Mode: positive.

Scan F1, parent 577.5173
95.085 600 C7H11+
97.101 279 C7H13+
107.085 70 C8H11+
109.101 454 C8H13+
111.117 107 C8H15+
121.101 271 C9H13+
123.117 197 C9H15+
135.117 277 C10H15+
137.132 106 C10H17+
149.132 125 C11H17+
239.237 151 C16H31O+
247.242 112 C18H31+
265.252 192 C18H33O+
577.518 999 C37H69O4+ precursor
Assignment: Ion formula C37H69O4+; adduct and structure open. Class: Glycerolipids. Estimated probability 1.00. Eluted at 4284 s.

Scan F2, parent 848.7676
95.085 228 C7H11+
109.101 163 C8H13+
121.101 104 C9H13+
123.117 120 C9H15+
135.117 105 C10H15+
239.236 135 C16H31O+
265.252 99 C18H33O+
313.273 185 C19H37O3+
547.472 112 C35H63O4+
549.487 734 C35H65O4+
551.502 500 C35H67O4+
575.503 999 C37H67O4+
577.518 569 C37H69O4+
603.534 141 C39H71O4+
Assignment: Level 3: TG 50:2 | C53H98O6 | [M+NH4]+. Eluted at 4249 s.

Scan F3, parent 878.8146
95.085 192 C7H11+
97.101 88 C7H13+
109.101 147 C8H13+
123.117 88 C9H15+
135.117 74 C10H15+
239.237 109 C16H31O+
265.252 125 C18H33O+
313.274 96 C19H37O3+
341.305 77 C21H41O3+
551.503 72 C35H67O4+
577.518 945 C37H69O4+
579.534 999 C37H71O4+
605.550 928 C39H73O4+
607.566 76 C39H75O4+
Assignment: Level 3: TG 52:1 | C55H104O6 | [M+NH4]+. Eluted at 4331 s.

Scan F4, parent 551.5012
95.085 372 C7H11+
97.101 106 C7H13+
109.101 261 C8H13+
111.117 52 C8H15+
123.116 161 C9H15+
125.132 26 C9H17+
137.132 80 C10H17+
151.148 30 C11H19+
165.163 25 C12H21+
211.205 25 C14H27O+
221.226 39 C16H29+
239.236 215 C16H31O+
495.264 30
551.502 999 C35H67O4+ precursor
Assignment: Ion formula C35H67O4+; adduct and structure open. Class: Glycerolipids. Estimated probability 1.00. Eluted at 4286 s.

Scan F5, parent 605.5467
93.070 200 C7H9+
95.085 999 C7H11+
97.101 546 C7H13+
107.085 200 C8H11+
109.101 679 C8H13+
111.117 253 C8H15+
121.101 554 C9H13+
123.117 266 C9H15+
135.117 565 C10H15+
136.120 174
149.132 285 C11H17+
265.252 273 C18H33O+
266.256 167
605.547 517 C39H73O4+ precursor
Assignment: Ion formula C39H73O4+; adduct and structure open. Class: Glycerolipids. Estimated probability 0.96. Eluted at 4274 s.

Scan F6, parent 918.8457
95.085 244 C7H11+
97.101 139 C7H13+
109.101 179 C8H13+
123.117 103 C9H15+
135.117 126 C10H15+
265.252 166 C18H33O+
577.518 230 C37H69O4+
591.534 410 C38H71O4+
603.534 135 C39H71O4+
605.550 645 C39H73O4+
617.550 520 C40H73O4+
619.565 999 C40H75O4+
631.565 166 C41H75O4+
645.581 355 C42H77O4+
Assignment: Level 3: TG 55:2 | C58H108O6 | [M+NH4]+. Eluted at 4332 s.

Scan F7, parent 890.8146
563.644 73
577.629 482 C40H81O+
589.671 106
591.633 999
603.641 254 C42H83O+
605.643 112
617.656 370 C43H85O+
631.687 22
873.861 221
Assignment: Ion formula C56H108NO6+; adduct and structure open. Class: Glycerolipids. Estimated probability 0.97. Eluted at 4292 s.

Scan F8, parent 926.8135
91.054 252 C7H7+
95.085 343 C7H11+
105.070 204 C8H9+
109.101 230 C8H13+
119.085 288 C9H11+
133.101 246 C10H13+
203.179 416 C15H23+
339.289 314 C21H39O3+
341.305 373 C21H41O3+
579.534 501 C37H71O4+
605.550 999 C39H73O4+
625.518 562 C41H69O4+
627.534 211 C41H71O4+
653.549 308 C43H73O4+
Assignment: Level 3: TG 56:5 | C59H104O6 | [M+NH4]+. Only the total of carbons and double bonds is known. Eluted at 4275 s.

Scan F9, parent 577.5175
95.085 338 C7H11+
97.101 167 C7H13+
107.085 42 C8H11+
109.101 250 C8H13+
111.116 85 C8H15+
121.101 137 C9H13+
123.117 133 C9H15+
135.117 147 C10H15+
137.132 59 C10H17+
149.132 65 C11H17+
239.237 117 C16H31O+
247.242 74 C18H31+
265.252 172 C18H33O+
577.518 999 C37H69O4+ precursor
Assignment: Ion formula C37H69O4+; adduct and structure open. Class: Glycerolipids. Estimated probability 1.00. Eluted at 4348 s.

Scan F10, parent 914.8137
95.085 294 C7H11+
109.101 220 C8H13+
121.101 185 C9H13+
135.117 177 C10H15+
265.252 199 C18H33O+
339.289 146 C21H39O3+
591.534 181 C38H71O4+
601.518 380 C39H69O4+
603.534 310 C39H71O4+
605.550 125 C39H73O4+
615.534 999 C40H71O4+
617.550 363 C40H73O4+
629.550 145 C41H73O4+
641.549 149 C42H73O4+
Assignment: Lipid: TG 55:4 (C58H104O6, [M+NH4]+). Eluted at 4265 s.

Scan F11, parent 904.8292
95.085 115 C7H11+
97.101 58 C7H13+
109.101 88 C8H13+
111.117 38
121.101 50 C9H13+
123.117 43 C9H15+
135.117 57 C10H15+
149.132 34
247.242 45 C18H31+
265.252 148 C18H33O+
577.518 221 C37H69O4+
603.534 461 C39H71O4+
605.550 999 C39H73O4+
631.565 168 C41H75O4+
Assignment: [M+NH4]+ of TG 54:2, C57H106O6 (rule-based lipid annotation). Eluted at 4316 s.

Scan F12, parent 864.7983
95.085 240 C7H11+
97.101 133 C7H13+
109.101 185 C8H13+
111.117 65 C8H15+
123.117 114 C9H15+
135.117 63 C10H15+
137.132 65 C10H17+
239.236 106 C16H31O+
265.252 156 C18H33O+
563.504 125 C36H67O4+
565.518 999 C36H69O4+
577.518 936 C37H69O4+
591.534 912 C38H71O4+
605.549 92 C39H73O4+
Assignment: Lipid: TG 51:1 (C54H102O6, [M+NH4]+). Sum composition; the individual chains are not resolved. Eluted at 4285 s.

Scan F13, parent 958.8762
93.069 224 C7H9+
95.085 999 C7H11+
97.101 502 C7H13+
107.085 198 C8H11+
109.101 642 C8H13+
111.117 262 C8H15+
121.101 550 C9H13+
123.117 307 C9H15+
135.117 572 C10H15+
149.132 287 C11H17+
265.252 349 C18H33O+
603.534 234 C39H71O4+
659.597 483 C43H79O4+
660.600 254
Assignment: [M+NH4]+ of TG 58:3, C61H112O6 (rule-based lipid annotation). Eluted at 4349 s.

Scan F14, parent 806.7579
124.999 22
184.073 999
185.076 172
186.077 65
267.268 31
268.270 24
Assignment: Unassigned. Eluted at 4266 s.

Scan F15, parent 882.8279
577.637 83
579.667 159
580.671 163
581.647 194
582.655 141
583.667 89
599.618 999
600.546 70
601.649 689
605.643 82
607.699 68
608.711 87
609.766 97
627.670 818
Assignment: Unknown. Eluted at 4319 s.

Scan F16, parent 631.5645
93.070 193 C7H9+
95.085 965 C7H11+
97.101 557 C7H13+
107.085 194 C8H11+
109.101 677 C8H13+
111.117 268 C8H15+
121.101 572 C9H13+
123.117 325 C9H15+
135.117 543 C10H15+
149.132 324 C11H17+
247.242 137 C18H31+
265.252 243 C18H33O+
293.284 252 C20H37O+
631.566 999 C41H75O4+ precursor
Assignment: Ion formula C41H75O4+; adduct and structure open. Class: Glycerolipids. Estimated probability 0.99. Eluted at 4317 s.

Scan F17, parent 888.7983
95.085 173 C7H11+
97.101 93 C7H13+
109.101 127 C8H13+
121.101 135 C9H13+
135.117 131 C10H15+
149.132 72 C11H17+
251.236 85 C17H31O+
265.252 205 C18H33O+
575.503 97 C37H67O4+
589.518 999 C38H69O4+
590.522 637
603.534 430 C39H71O4+
604.537 287
617.549 93 C40H73O4+
Assignment: Level 3: TG 53:3 | C56H102O6 | [M+NH4]+. Eluted at 4250 s.

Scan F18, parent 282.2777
95.085 161 C7H11+
97.101 274 C7H13+
100.075 128 C5H10NO+
109.101 143 C8H13+
111.117 186 C8H15+
114.091 203 C6H12NO+
121.101 153 C9H13+
128.107 151 C7H14NO+
135.117 224 C10H15+
149.132 203 C11H17+
163.148 143
247.242 482 C18H31+
265.252 373 C18H33O+
282.279 999 C18H36NO+ precursor
Assignment: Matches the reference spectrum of FA 18:1 amide: C18H35NO, ion [M+H]+. Belongs to fatty acid amide. Eluted at 4321 s.

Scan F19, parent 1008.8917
91.054 690 C7H7+
93.069 465 C7H9+
95.085 999 C7H11+
97.101 406 C7H13+
105.070 573 C8H9+
109.101 625 C8H13+
117.069 431 C9H9+
119.085 592 C9H11+
121.101 638 C9H13+
131.085 698 C10H11+
133.101 467 C10H13+
135.117 352 C10H15+
145.101 452 C11H13+
159.116 371 C12H15+
Assignment: Likely formula C65H114O6 ([M+NH4]+, ion C65H118NO6+). Class: Glycerolipids. Estimated probability 0.99. Eluted at 4353 s.

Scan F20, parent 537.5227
95.085 265 C7H11+
97.101 133 C7H13+
99.116 107 C7H15+
104.084 50
109.101 197 C8H13+
111.116 74 C8H15+
113.132 82 C8H17+
123.117 183 C9H15+
135.870 50
137.132 74 C10H17+
211.207 70
239.236 280 C16H31O+
297.277 207 C19H37O2+
537.523 999 C35H69O3+ precursor
Assignment: Ion formula probably C35H69O3+. Estimated probability 0.70. Eluted at 4348 s.

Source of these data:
Species: Homo sapiens
MS platform: LTQ Orbitrap Velos
Preparation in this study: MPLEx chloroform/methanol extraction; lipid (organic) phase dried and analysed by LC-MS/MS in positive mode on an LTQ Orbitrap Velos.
This injection: treatment: MERS-CoV delta4b mutant infection; time: 3 hours; method: lipidomics, positive mode; material: Calu-3 2B4 cells
Title: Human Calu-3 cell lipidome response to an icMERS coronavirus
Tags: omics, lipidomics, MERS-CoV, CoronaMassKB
